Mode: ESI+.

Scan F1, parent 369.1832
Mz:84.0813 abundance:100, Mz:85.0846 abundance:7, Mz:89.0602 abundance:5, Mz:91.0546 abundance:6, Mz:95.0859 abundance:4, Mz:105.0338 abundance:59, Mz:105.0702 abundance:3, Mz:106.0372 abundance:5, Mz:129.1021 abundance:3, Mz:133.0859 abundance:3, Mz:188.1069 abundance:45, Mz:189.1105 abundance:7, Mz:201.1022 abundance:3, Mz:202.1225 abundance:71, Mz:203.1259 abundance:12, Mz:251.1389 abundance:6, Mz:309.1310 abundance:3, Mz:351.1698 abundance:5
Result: Ion C21H25N2O4+, likely [M+H]+ of C21H24N2O4; structure open. (p = 0.99). RT = 207 s.
Ranked candidates for C21H24N2O4 [M+H]+: O=C(Cc1ccccc1)NCCCCC(NC(=O)c1ccccc1)C(=O)O (in silico), p=13%; phenacyl 2-amino-6-benzamidohexanoate, NC(CCCCNC(=O)c1ccccc1)C(=O)OCC(=O)c1ccccc1, p=6%; not listed, p=81%

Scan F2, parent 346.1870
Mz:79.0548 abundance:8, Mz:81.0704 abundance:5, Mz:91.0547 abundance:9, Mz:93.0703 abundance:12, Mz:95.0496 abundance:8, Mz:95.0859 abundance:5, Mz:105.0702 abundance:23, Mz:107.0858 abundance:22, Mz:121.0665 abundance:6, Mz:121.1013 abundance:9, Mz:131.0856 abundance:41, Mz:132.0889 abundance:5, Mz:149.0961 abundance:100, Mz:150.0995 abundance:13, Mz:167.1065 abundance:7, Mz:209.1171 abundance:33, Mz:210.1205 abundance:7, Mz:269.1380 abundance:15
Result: Fragment formulas: 209.1171 C12H17O3+, 149.0961 C10H13O+, 131.0856 C10H11+, 105.0702 C8H9+. Ion C16H28NO7+, likely [M+NH4]+ of C16H24O7; structure open. Class: Carboxylic acids and derivatives. (p = 0.98). RT = 211 s

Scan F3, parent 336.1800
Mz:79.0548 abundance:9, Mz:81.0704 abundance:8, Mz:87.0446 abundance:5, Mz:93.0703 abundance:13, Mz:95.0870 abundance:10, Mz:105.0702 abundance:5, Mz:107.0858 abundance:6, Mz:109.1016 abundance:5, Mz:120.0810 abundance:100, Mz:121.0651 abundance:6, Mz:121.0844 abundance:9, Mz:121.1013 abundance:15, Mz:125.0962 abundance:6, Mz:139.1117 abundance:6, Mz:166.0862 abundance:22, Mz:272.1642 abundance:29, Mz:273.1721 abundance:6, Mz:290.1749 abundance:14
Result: Ion C18H26NO5+, likely [M+H]+ of C18H25NO5; structure open. Class: Carboxylic acids and derivatives. (p = 0.98). RT = 209 s.
Ranked candidates for C18H25NO5 [M+H]+: 9-[[(1S)-1-carboxy-2-phenylethyl]amino]-9-oxononanoic acid, O=C(O)CCCCCCCC(=O)NC(Cc1ccccc1)C(=O)O (in silico), p=19%; not listed, p=81%

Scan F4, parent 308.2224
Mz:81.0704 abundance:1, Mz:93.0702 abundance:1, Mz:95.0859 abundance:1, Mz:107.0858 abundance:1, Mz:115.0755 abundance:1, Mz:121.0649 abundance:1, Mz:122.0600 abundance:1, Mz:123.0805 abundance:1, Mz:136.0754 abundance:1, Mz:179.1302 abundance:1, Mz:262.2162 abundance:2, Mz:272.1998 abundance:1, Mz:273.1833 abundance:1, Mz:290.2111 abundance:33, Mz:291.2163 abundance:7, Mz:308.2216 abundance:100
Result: Peaks explained: 290.2111 C18H28NO2+, 262.2162 C17H28NO+, 81.0704 C6H9+. Composition C18H30NO3+; not identified further. (p = 1.00). RT = 212 s

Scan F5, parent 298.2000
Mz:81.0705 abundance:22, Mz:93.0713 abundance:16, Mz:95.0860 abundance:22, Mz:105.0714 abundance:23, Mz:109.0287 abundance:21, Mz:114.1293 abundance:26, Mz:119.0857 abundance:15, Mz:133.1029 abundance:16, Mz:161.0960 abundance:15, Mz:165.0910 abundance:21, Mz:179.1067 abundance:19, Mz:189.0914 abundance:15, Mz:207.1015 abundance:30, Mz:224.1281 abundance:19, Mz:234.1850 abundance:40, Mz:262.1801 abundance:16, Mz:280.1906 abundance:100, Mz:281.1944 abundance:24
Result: Main product ions: 280.1906 C16H26NO3+, 234.1850 C15H24NO+, 95.0860 C7H11+, 81.0705 C6H9+. Composition C16H28NO4+; not identified further. (p = 0.95). RT = 212 s

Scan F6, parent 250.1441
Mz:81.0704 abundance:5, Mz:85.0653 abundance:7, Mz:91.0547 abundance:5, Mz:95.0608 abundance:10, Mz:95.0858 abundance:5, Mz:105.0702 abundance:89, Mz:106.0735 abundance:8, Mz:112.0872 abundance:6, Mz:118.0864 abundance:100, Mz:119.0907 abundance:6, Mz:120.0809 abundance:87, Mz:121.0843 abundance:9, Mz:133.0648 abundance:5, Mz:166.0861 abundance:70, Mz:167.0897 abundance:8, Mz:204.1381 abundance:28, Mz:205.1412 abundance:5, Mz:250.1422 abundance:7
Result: Composition C14H20NO3+; not identified further. (p = 1.00). RT = 208 s

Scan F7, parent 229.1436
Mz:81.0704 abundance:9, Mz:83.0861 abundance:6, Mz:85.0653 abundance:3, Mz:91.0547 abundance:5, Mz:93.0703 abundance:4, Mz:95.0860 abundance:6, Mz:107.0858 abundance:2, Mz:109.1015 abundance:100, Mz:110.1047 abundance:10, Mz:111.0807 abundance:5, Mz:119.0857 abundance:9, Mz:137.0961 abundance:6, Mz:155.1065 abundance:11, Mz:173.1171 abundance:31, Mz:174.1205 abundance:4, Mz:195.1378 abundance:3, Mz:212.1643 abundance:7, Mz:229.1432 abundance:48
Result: Ion C12H21O4+, likely [M+H]+ of C12H20O4; structure open. (p = 0.91). RT = 212 s

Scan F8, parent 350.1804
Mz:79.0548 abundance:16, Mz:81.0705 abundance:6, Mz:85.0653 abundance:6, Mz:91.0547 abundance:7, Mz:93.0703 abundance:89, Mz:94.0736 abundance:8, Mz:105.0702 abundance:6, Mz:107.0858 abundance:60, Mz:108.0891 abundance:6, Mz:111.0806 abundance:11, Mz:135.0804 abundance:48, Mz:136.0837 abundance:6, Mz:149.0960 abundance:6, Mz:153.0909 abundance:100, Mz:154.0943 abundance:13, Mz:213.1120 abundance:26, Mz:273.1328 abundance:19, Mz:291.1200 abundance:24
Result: Fragments: 273.1328 C13H21O6+, 213.1120 C11H17O4+, 153.0909 C9H13O2+, 135.0804 C9H11O+, 107.0858 C8H11+, 93.0703 C7H9+. Ion C15H28NO8+, likely [M+NH4]+ of C15H24O8; structure open. (p = 0.99). RT = 208 s

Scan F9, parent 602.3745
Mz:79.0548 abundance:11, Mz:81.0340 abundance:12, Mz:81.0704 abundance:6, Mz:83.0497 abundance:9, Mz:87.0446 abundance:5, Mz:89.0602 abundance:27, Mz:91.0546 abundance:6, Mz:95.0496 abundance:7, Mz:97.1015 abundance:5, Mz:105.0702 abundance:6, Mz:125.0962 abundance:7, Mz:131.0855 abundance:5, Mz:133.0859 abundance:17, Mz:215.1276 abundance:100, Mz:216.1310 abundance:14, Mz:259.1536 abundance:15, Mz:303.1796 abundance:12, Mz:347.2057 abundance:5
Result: Ion C27H56NO13+, likely [M+NH4]+ of C27H52O13; structure open. (p = 0.93). RT = 206 s.
Ranked candidates for C27H52O13 [M+NH4]+: O=C(O)CCCCCCCC(=O)OCCOCCOCCOCCOCCOCCOCCOCCOCCO (in silico), p=15%; O=C(CCCCCCCC(=O)OCCOCCOCCOCCOCCO)OCCOCCOCCOCCO (in silico), p=7%; not listed, p=78%

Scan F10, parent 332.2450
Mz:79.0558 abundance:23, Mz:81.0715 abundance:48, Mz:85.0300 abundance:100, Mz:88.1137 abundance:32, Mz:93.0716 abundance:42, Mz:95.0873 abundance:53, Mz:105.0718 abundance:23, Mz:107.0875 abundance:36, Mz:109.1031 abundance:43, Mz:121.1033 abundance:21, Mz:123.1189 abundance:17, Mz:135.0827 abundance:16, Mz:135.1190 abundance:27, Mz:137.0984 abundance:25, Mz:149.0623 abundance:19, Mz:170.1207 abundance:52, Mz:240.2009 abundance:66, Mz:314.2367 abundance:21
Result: Unassigned. RT = 213 s

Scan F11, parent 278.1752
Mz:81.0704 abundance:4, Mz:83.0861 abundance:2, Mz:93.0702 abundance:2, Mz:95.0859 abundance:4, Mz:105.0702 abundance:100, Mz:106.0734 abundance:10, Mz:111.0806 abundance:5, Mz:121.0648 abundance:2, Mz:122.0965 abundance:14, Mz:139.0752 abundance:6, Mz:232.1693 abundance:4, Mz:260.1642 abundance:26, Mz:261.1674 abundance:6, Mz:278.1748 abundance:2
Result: Ion C16H24NO3+, likely [M+H]+ of C16H23NO3; structure open. (p = 0.91). RT = 210 s

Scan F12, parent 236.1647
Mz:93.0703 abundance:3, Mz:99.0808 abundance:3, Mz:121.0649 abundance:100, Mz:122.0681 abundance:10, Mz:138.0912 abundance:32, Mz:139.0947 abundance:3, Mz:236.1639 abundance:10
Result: Composition C14H22NO2+; not identified further. Class: Phenols. (p = 1.00). RT = 210 s

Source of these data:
Species: Homo sapiens
Acquired on: Q Exactive
Preparation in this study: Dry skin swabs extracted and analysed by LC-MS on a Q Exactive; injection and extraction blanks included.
Material: skin swab, left hip (dry swab)
Clinical group: post rupture
Time: 16 days since placement
Study: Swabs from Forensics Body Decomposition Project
Keywords: Corpse, Swab, Decomposition
MassIVE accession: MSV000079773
